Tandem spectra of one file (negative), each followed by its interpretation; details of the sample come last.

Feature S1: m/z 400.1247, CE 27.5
strong (>30%): 59.0138 [C2H3O2-] 81.0347 [C5H5O-] 125.0244 [C6H5O3-]
medium (5-30%): 69.0348 [C4H5O-] 70.0316 71.0138 [C3H3O2-] 89.0244 [C3H5O3-] 119.0350 [C4H7O4-] 126.0043 [CH4NO6-] 161.0244 [C9H5O3-] 162.0277 179.0567 [C6H11O6-] 195.0661 [C10H11O4-] 357.1180
Interpretation: Best formula C17H23NO10 as [M-H]-; not identified further.

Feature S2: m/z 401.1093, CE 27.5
strong (>30%): 59.0138 [C2H3O2-] 61.9883 71.0138 [C3H3O2-] 81.0346 [C5H5O-] 89.0244 [C3H5O3-] 125.0245 [C6H5O3-] 221.0457 [C11H9O5-] 357.1193 [C16H21O9-] 401.1093 [C17H21O11- precursor]
medium (5-30%): 101.0245 [C4H5O3-] 169.0144 [C7H5O5-] 177.0559 [C10H9O3-] 179.0350 [C9H7O4-] 341.1087
Interpretation: Ion formula C17H21O11-; adduct and structure open. (p = 1.00).

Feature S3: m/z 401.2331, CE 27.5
strong (>30%): 231.1391 [C15H19O2-] 401.2332 [C24H33O5- precursor]
medium (5-30%): 65.0397 [C5H5-] 125.0972 [C8H13O-] 187.1493 [C14H19-] 383.2220
weak (<5%): 59.0138 [C2H3O2-] 91.0553 [C7H7-] 97.0659 [C6H9O-] 105.0710 [C8H9-] 121.0297 [C7H5O2-] 133.1023 [C10H13-] 232.1419 357.2424
Interpretation: Ion C24H33O5-, likely [M-H]- of C24H34O5; structure open. (p = 0.97).

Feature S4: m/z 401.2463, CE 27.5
strong (>30%): 365.2706 [C22H37O4-]
medium (5-30%): 283.1173 333.3993 366.2717 367.0587
Interpretation: Ion formula C22H38ClO4-; adduct and structure open. (p = 0.91).

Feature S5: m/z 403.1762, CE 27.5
strong (>30%): 403.1755 [C22H27O7- precursor]
medium (5-30%): 61.9883 109.0295 [C6H5O2-] 172.0527 [C11H8O2-•] 187.0401 [C11H7O3-] 187.0762 [C12H11O2-] 205.1232 [C13H17O2-] 215.0716 [C13H11O3-] 249.1135 [C14H17O4-] 344.1633 [C20H24O5-•] 371.1509 [C21H23O6-] 385.1655 [C22H25O6-]
weak (<5%): 200.0474 [C12H8O3-•] 325.1441
Interpretation: Ion formula C22H27O7-; adduct and structure open. (p = 1.00).

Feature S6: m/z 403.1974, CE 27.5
strong (>30%): 59.0138 [C2H3O2-] 71.0138 [C3H3O2-] 89.0244 [C3H5O3-] 101.0245 [C4H5O3-] 223.1339 [C13H19O3-] 403.1974 [C19H31O9- precursor]
medium (5-30%): 85.0296 [C4H5O2-] 113.0246 [C5H5O3-] 119.0351 [C4H7O4-] 121.0296 [C7H5O2-] 161.0452 [C6H9O5-] 179.0566 [C6H11O6-] 223.1013 241.1441 [C13H21O4-]
Interpretation: Ion formula C19H31O9-; adduct and structure open. (p = 1.00).

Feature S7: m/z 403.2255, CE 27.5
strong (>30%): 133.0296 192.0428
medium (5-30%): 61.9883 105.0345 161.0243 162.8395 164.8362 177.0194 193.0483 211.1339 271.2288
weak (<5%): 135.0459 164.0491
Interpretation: Unknown.

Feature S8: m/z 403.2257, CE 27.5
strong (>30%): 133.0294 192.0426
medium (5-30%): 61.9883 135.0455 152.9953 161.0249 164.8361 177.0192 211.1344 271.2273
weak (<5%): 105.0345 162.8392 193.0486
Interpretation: Not annotated.

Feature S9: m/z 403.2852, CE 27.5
strong (>30%): 125.0608 [C7H9O2-] 143.0714 [C7H11O3-] 277.2173 [C18H29O2-]
medium (5-30%): 61.9883 72.9930 [C2HO3-] 97.0658 [C6H9O-] 278.2203
Interpretation: Ion formula C25H39O4-; adduct and structure open. (p = 1.00).

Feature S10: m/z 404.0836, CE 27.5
strong (>30%): 61.9883 179.0350 [C9H7O4-] 341.0880
medium (5-30%): 59.0138 [C2H3O2-] 71.0139 [C3H3O2-] 89.0245 [C3H5O3-] 101.0245 [C4H5O3-] 135.0455 [C8H7O2-] 141.0559 [C7H9O3-] 155.0350 [C7H7O4-] 161.0247 [C9H5O3-] 221.0456 [C11H9O5-] 251.0562 [C12H11O6-] 281.0668 [C13H13O7-]
Interpretation: Precursor ion composition C15H18NO12-; no structure assigned.

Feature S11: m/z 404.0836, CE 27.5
strong (>30%): 61.9883 135.0453 [C8H7O2-] 179.0350 [C9H7O4-] 341.0876
medium (5-30%): 59.0138 [C2H3O2-] 71.0138 [C3H3O2-] 89.0244 [C3H5O3-] 101.0245 [C4H5O3-] 119.0347 [C4H7O4-] 161.0246 [C9H5O3-] 179.0557 [C6H11O6-] 189.0559 [C11H9O3-] 233.0454 [C12H9O5-]
weak (<5%): 113.0244 [C5H5O3-]
Interpretation: Precursor ion composition C15H18NO12-; no structure assigned.

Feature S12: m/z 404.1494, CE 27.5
strong (>30%): 128.0354 [C5H6NO3-] 143.0461 [C5H7N2O3-] 306.0764 [C10H16N3O6S-]
medium (5-30%): 58.0297 [C2H4NO-] 59.0138 [C2H3O2-] 74.0247 [C2H4NO2-] 86.0247 [C3H4NO2-] 99.0564 [C4H7N2O-] 160.0075 [C5H6NO3S-] 179.0459 [C8H7N2O3-] 210.0882 [C9H12N3O3-] 254.0780 [C10H12N3O5-] 272.0887 [C10H14N3O6-] 288.0662 [C10H14N3O5S-]
Interpretation: Ion C16H26N3O7S-, likely [M-H]- of C16H27N3O7S; structure open. (p = 0.98).
Chance of each structure for C16H27N3O7S [M-H]-: CCCC(CC=O)SCC(NC(=O)CCC(N)C(=O)O)C(=O)NCC(=O)O: 0.20; none of these: 0.80

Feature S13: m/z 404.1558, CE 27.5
strong (>30%): 59.0138 [C2H3O2-] 61.9883 71.0138 [C3H3O2-] 89.0244 [C3H5O3-] 101.0245 [C4H5O3-] 119.0351 [C4H7O4-] 179.0560 [C6H11O6-]
medium (5-30%): 113.0245 [C5H5O3-] 117.0195 [C4H5O4-] 127.0401 [C6H7O3-] 161.0454 [C6H9O5-] 179.0350 [C9H7O4-] 243.0872 [C11H15O6-] 341.0870
Interpretation: Formula only (level 4): ion C17H26NO10-; adduct uncertain.

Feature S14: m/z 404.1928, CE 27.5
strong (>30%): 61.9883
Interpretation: Best ion formula, uncertain: C18H30NO9-. (p = 0.85).

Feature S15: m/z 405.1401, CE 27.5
strong (>30%): 59.0138 [C2H3O2-] 61.9883 71.0138 [C3H3O2-] 89.0245 [C3H5O3-] 101.0245 [C4H5O3-] 135.0454 [C8H7O2-] 177.0194 [C9H5O4-] 192.0430 [C10H8O4-•]
medium (5-30%): 113.0247 [C5H5O3-] 119.0353 [C4H7O4-] 141.0044 [C2H5O7-] 225.0771 [C11H13O5-] 285.0835 [C9H17O10-] 345.1036
Interpretation: Ion formula C17H25O11-; adduct and structure open. (p = 1.00).

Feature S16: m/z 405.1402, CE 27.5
strong (>30%): 59.0138 [C2H3O2-] 61.9883 71.0138 [C3H3O2-] 89.0245 [C3H5O3-] 101.0244 [C4H5O3-] 135.0452 [C8H7O2-] 141.0046 [C2H5O7-] 177.0192 [C9H5O4-] 192.0427 [C10H8O4-•] 285.0827 [C9H17O10-] 345.1035
medium (5-30%): 113.0247 [C5H5O3-] 119.0350 [C4H7O4-] 225.0773 [C11H13O5-]
Interpretation: Ion formula C17H25O11-; adduct and structure open. (p = 1.00).

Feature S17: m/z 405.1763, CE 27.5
strong (>30%): 59.0138 [C2H3O2-] 71.0138 [C3H3O2-] 89.0244 [C3H5O3-] 181.1234 225.1133 [C12H17O4-] 405.1762 [C18H29O10- precursor]
medium (5-30%): 85.0295 [C4H5O2-] 101.0244 [C4H5O3-] 113.0244 [C5H5O3-] 119.0350 [C4H7O4-] 179.0563 [C6H11O6-] 183.1025 243.1237 345.1556
Interpretation: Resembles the [M-H]- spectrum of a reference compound (CC1=C(COC2OC(CO)C(O)C(O)C2O)C(C(CO)C(=O)O)CC1, m/z 361.1504); the precursor differs by +C2H4O. Formula C18H30O10, [M-H]-. The formula is firmer than the structure.

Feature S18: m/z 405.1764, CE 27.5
strong (>30%): 59.0138 [C2H3O2-]
medium (5-30%): 61.9884 71.0138 [C3H3O2-] 73.0295 [C3H5O2-] 85.0294 [C4H5O2-] 89.0244 [C3H5O3-] 101.0245 [C4H5O3-] 113.0245 [C5H5O3-] 119.0351 [C4H7O4-] 161.0455 [C6H9O5-] 345.1544 405.1768 [C18H29O10- precursor]
weak (<5%): 155.0348 [C7H7O4-] 243.0872 [C11H15O6-]
Interpretation: Ion formula C18H29O10-; adduct and structure open. (p = 1.00).

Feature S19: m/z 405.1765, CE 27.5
strong (>30%): 59.0138 [C2H3O2-] 225.1133 [C12H17O4-] 405.1762 [C18H29O10- precursor]
medium (5-30%): 71.0138 [C3H3O2-] 73.0295 [C3H5O2-] 89.0245 [C3H5O3-] 101.0243 [C4H5O3-] 113.0248 [C5H5O3-] 119.0352 [C4H7O4-] 181.1236 [C11H17O2-] 226.1160
Interpretation: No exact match. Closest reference: 12:4+3O fatty acyl hexoside, O=C(O)CC1CCC(=O)C1CC=CCCOC1OC(CO)C(O)C(O)C1O ([M-H]- 387.1661), shifted by +18.0106 (+H2O). Ion formula C18H29O10-. Reads as water added: a hydrated form, or a less dehydrated ion of the same compound. The scaffold is a hypothesis.

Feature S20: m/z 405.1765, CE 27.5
strong (>30%): 59.0138 [C2H3O2-] 71.0138 [C3H3O2-] 89.0244 [C3H5O3-] 181.1235 [C11H17O2-] 225.1132 [C12H17O4-] 405.1764 [C18H29O10- precursor]
medium (5-30%): 85.0295 [C4H5O2-] 101.0245 [C4H5O3-] 113.0245 [C5H5O3-] 119.0351 [C4H7O4-] 243.1232 345.1548
weak (<5%): 161.0458 179.0564
Interpretation: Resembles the [M-H]- spectrum of 12:4+3O fatty acyl hexoside (O=C(O)CC1CCC(=O)C1CC=CCCOC1OC(CO)C(O)C(O)C1O, m/z 387.1661); the precursor differs by +H2O. That gives C18H29O10-. The scaffold is a hypothesis.

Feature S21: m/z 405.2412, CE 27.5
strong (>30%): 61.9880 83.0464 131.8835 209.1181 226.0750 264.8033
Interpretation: Unknown.

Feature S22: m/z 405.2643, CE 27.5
strong (>30%): 129.0558 [C6H9O3-]
medium (5-30%): 85.0659 [C5H9O-] 111.0453 [C6H7O2-] 293.2124 [C18H29O3-]
Interpretation: Ion formula C24H37O5-; adduct and structure open. (p = 0.95).

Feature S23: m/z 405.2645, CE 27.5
strong (>30%): 405.2644 [C24H37O5- precursor]
medium (5-30%): 387.2551 [C24H35O4-]
weak (<5%): 95.0505 [C6H7O-] 213.1501 [C12H21O3-] 239.1659 [C14H23O3-] 241.1813 [C14H25O3-] 315.2701 [C22H35O-] 325.2525 333.2805 [C22H37O2-] 341.2484 [C23H33O2-] 343.2640 [C23H35O2-] 359.2593 [C23H35O3-] 361.2748 [C23H37O3-] 369.2417
Interpretation: Ion formula C24H37O5-; adduct and structure open. Likely class: Steroids and steroid derivatives. (p = 1.00).

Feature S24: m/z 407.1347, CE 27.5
strong (>30%): 135.0453 [C8H7O2-] 179.0350 [C9H7O4-]
medium (5-30%): 68.9982 [C3HO2-] 69.0346 [C4H5O-] 101.0245 [C4H5O3-] 111.0088 [C5H3O3-] 133.0296 [C8H5O2-] 134.0375 161.0245 [C9H5O3-] 203.0351 [C11H7O4-] 213.0770 [C10H13O5-]
weak (<5%): 136.0486 363.1921
Interpretation: Ion C20H23O9-, likely [M-H]- of C20H24O9; structure open. (p = 0.99).

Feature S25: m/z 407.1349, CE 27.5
strong (>30%): 69.0346 [C4H5O-] 135.0453 [C8H7O2-] 179.0349 [C9H7O4-] 331.1186 [C18H19O6-]
medium (5-30%): 61.9884 78.9591 133.0296 [C8H5O2-] 134.0373 151.0763 [C9H11O2-] 161.0244 [C9H5O3-] 261.0771 [C14H13O5-] 332.1229
weak (<5%): 59.0136 [C2H3O2-] 136.0483
Interpretation: Ion formula C20H23O9-; adduct and structure open. (p = 0.97).

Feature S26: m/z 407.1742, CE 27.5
strong (>30%): 79.9574 96.9601 [HO4S-] 407.1747 [C18H31O8S- precursor]
medium (5-30%): 95.9523 135.0453 [C8H7O2-] 171.1028 [C9H15O3-] 179.0350 [C9H7O4-] 211.1338 [C12H19O3-] 229.1444 [C12H21O4-] 327.2174 [C18H31O5-]
weak (<5%): 161.0244 [C9H5O3-]
Interpretation: Ion C18H31O8S-, likely [M-H]- of C18H32O8S; structure open. (p = 0.97).

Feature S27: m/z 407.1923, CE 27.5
strong (>30%): 59.0138 [C2H3O2-]
medium (5-30%): 71.0139 [C3H3O2-] 89.0245 [C3H5O3-] 101.0244 [C4H5O3-] 347.1711 [C16H27O8-]
weak (<5%): 113.0245 [C5H5O3-] 119.0350
Interpretation: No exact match. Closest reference: 2-(hydroxymethyl)-6-[[(1R,4S)-2,2,4-trimethyl-3-oxabicyclo[2.2.2]octan-5-yl]oxy]oxane-3,4,5-triol, CC1(C)OC2(C)CCC1CC2OC1OC(CO)C(O)C(O)C1O ([M+CH3COO]- 391.1974), shifted by +15.9949 (+O). Formula C16H28O8, [M+CH3COO]-. Suggests an extra oxygen (hydroxylated or oxidized form).

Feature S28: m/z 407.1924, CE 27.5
strong (>30%): 59.0138 [C2H3O2-]
medium (5-30%): 71.0138 [C3H3O2-] 73.0294 [C3H5O2-] 101.0245 [C4H5O3-] 113.0245 [C5H5O3-] 161.0457 [C6H9O5-] 227.1289 [C12H19O4-] 347.1712 [C16H27O8-] 407.1905 [C18H31O10- precursor]
weak (<5%): 85.0295 [C4H5O2-] 89.0246 [C3H5O3-]
Interpretation: Ion formula C18H31O10-; adduct and structure open. (p = 1.00).

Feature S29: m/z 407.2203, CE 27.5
strong (>30%): 78.9590 [O3P-] 152.9958 [C3H6O5P-] 171.0064 [C3H8O6P-]
medium (5-30%): 96.9696 [H2O4P-]
Interpretation: Lipid LPA 16:1 (C19H37O7P, [M-H]-); chains and positions are not fixed. (p = 0.97).

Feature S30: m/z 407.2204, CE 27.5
strong (>30%): 78.9591 [O3P-] 152.9959 [C3H6O5P-] 171.0065 [C3H8O6P-]
medium (5-30%): 59.0137 [C2H3O2-] 96.9699 [H2O4P-]
Interpretation: Lipid LPA 16:1 (C19H37O7P, [M-H]-); chains and positions are not fixed. (p = 0.97).

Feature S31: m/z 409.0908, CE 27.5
strong (>30%): 59.0138 [C2H3O2-] 71.0139 [C3H3O2-] 89.0245 [C3H5O3-] 149.0607 [C9H9O2-] 211.0609 [C10H11O5-] 373.1143 [C16H21O10-] 409.0906 [C16H22ClO10- precursor]
medium (5-30%): 61.9882 75.0088 [C2H3O3-] 97.0294 [C5H5O2-] 101.0244 [C4H5O3-] 111.0088 [C5H3O3-] 165.0556 [C9H9O3-] 193.0507 [C10H9O4-]
Interpretation: Ion formula C16H22ClO10-; adduct and structure open. (p = 0.98).

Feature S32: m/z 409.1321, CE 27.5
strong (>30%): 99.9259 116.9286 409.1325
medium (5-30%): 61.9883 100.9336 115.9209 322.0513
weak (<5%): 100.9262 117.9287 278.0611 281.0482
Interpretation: Unassigned.

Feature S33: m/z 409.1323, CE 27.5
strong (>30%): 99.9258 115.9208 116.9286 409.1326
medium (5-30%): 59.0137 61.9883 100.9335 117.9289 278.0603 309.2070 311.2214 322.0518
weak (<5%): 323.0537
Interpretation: No confident match or formula.
